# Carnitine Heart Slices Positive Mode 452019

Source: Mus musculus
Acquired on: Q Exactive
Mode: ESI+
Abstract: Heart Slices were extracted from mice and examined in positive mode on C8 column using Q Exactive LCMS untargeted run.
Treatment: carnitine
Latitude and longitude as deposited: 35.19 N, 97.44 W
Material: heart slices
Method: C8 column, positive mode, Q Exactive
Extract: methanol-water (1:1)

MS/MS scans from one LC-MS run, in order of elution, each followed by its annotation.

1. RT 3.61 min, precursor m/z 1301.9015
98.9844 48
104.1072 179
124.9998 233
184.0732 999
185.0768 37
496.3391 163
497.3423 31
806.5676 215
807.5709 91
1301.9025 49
Not annotated.

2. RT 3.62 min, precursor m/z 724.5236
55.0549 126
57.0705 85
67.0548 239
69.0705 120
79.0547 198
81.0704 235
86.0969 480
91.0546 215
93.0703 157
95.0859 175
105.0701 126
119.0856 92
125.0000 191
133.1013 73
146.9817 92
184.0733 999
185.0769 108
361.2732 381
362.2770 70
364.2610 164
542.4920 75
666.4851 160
Composition C41H75NO7P+; not identified further.
Peak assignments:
666.4851 C38H69NO6P+ (C3H6O lost)
364.2610 C18H39NO4P+
361.2732 C23H37O3+
133.1013 C10H13+
125.0000 C2H6O4P+
119.0856 C9H11+
105.0701 C8H9+
95.0859 C7H11+
93.0703 C7H9+
91.0546 C7H7+
86.0969 C5H12N+
81.0704 C6H9+
79.0547 C6H7+
69.0705 C5H9+
67.0548 C5H7+
57.0705 C4H9+
55.0549 C4H7+

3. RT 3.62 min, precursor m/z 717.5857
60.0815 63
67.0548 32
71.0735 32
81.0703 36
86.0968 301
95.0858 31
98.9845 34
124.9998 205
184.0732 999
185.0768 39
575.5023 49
Fragments are those of a sphingomyelin. Mass fits SM 35:1;O2, C40H81N2O6P, as [M+H]+. Sum composition; the individual chains are not resolved.
Peak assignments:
124.9998 C2H6O4P+
86.0968 C5H12N+
60.0815 C3H10N+

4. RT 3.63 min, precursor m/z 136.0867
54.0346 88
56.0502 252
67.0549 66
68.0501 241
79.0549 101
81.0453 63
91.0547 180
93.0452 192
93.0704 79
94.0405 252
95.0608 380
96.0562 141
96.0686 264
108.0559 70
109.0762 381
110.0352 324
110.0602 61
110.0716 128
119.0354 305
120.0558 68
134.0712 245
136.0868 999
Composition C7H10N3+; not identified further.
Peak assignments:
136.0868 C7H10N3+ (precursor)
120.0558 C6H6N3+ (CH4 lost)
110.0716 C5H8N3+ (C2H2 lost)
109.0762 C6H9N2+ (HCN lost)
108.0559 C5H6N3+ (C2H4 lost)
96.0562 C4H6N3+ (C3H4 lost)
95.0608 C5H7N2+ (C2H3N lost)
94.0405 C4H4N3+ (C3H6 lost)
93.0452 C5H5N2+ (C2H5N lost)
81.0453 C4H5N2+ (C3H5N lost)
79.0549 C6H7+ (CH3N3 lost)
68.0501 C4H6N+ (C3H4N2 lost)
67.0549 C5H7+ (C2H3N3 lost)
56.0502 C3H6N+ (C4H4N2 lost)
54.0346 C3H4N+ (C4H6N2 lost)

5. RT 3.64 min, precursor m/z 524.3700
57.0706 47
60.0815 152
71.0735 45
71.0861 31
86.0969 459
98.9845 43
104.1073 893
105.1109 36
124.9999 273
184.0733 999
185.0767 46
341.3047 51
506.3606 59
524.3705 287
[M+H]+ of LPC 18:0, C26H54NO7P (rule-based lipid annotation). Branching and the place of the chain on the backbone are not determined.
Peak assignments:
524.3705 C26H55NO7P+ (precursor)
506.3606 C26H53NO6P+ (H2O lost)
341.3047 C21H41O3+
124.9999 C2H6O4P+
104.1073 C5H14NO+
98.9845 H4O4P+
86.0969 C5H12N+
60.0815 C3H10N+
57.0706 C4H9+

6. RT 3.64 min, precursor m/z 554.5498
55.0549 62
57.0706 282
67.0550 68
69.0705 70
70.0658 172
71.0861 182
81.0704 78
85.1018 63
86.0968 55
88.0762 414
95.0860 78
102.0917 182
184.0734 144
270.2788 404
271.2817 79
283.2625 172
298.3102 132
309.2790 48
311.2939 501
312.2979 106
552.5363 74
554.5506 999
Composition C35H72NO3+; not identified further.
Peak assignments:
554.5506 C35H72NO3+ (precursor)
311.2939 C20H39O2+
298.3102 C19H40NO+
283.2625 C18H35O2+
270.2788 C17H36NO+
95.0860 C7H11+
85.1018 C6H13+
81.0704 C6H9+
71.0861 C5H11+
69.0705 C5H9+
67.0550 C5H7+
57.0706 C4H9+
55.0549 C4H7+

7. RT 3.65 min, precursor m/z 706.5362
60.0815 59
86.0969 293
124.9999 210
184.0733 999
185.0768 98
[M+H]+ of PC 30:0, C38H76NO8P (rule-based lipid annotation). Sum composition; the individual chains are not resolved.
Peak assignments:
124.9999 C2H6O4P+
86.0969 C5H12N+
60.0815 C3H10N+

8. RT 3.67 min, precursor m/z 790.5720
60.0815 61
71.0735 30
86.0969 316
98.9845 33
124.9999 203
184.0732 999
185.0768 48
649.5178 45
[M+H]+ of PC O-38:7, C46H80NO7P (rule-based lipid annotation).
Peak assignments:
124.9999 C2H6O4P+
86.0969 C5H12N+
60.0815 C3H10N+

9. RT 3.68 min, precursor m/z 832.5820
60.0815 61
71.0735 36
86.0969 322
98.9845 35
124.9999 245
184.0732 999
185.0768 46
Fragments are those of a phosphatidylcholine. Mass fits PC 40:7, C48H82NO8P, as [M+H]+. Sum composition; the individual chains are not resolved.
Peak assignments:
124.9999 C2H6O4P+
86.0969 C5H12N+
60.0815 C3H10N+

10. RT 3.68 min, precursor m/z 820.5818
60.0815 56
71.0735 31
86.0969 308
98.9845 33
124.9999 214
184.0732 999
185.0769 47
Composition C47H83NO8P+; not identified further.
Peak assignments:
124.9999 C2H6O4P+
86.0969 C5H12N+
60.0815 C3H10N+

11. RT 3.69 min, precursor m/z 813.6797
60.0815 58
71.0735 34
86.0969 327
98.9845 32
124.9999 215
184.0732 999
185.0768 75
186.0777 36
Level 3: SM 42:2;O2 | C47H93N2O6P | [M+H]+.
Peak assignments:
124.9999 C2H6O4P+
86.0969 C5H12N+
60.0815 C3H10N+

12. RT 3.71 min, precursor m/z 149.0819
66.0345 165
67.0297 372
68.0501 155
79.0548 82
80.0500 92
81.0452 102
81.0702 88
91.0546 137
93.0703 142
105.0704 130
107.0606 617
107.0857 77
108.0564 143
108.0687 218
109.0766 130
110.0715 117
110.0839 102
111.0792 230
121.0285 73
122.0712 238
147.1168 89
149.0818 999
Composition C7H9N4+; not identified further.
Peak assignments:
149.0818 C7H9N4+ (precursor)
122.0712 C6H8N3+ (HCN lost)
110.0715 C5H8N3+ (C2HN lost)
109.0766 C6H9N2+ (CN2 lost)
108.0687 C6H8N2+•
108.0564 C5H6N3+ (C2H3N lost)
107.0606 C6H7N2+ (CH2N2 lost)
81.0452 C4H5N2+ (C3H4N2 lost)
80.0500 C5H6N+ (C2H3N3 lost)
68.0501 C4H6N+ (C3H3N3 lost)
67.0297 C3H3N2+ (C4H6N2 lost)
66.0345 C4H4N+ (C3H5N3 lost)
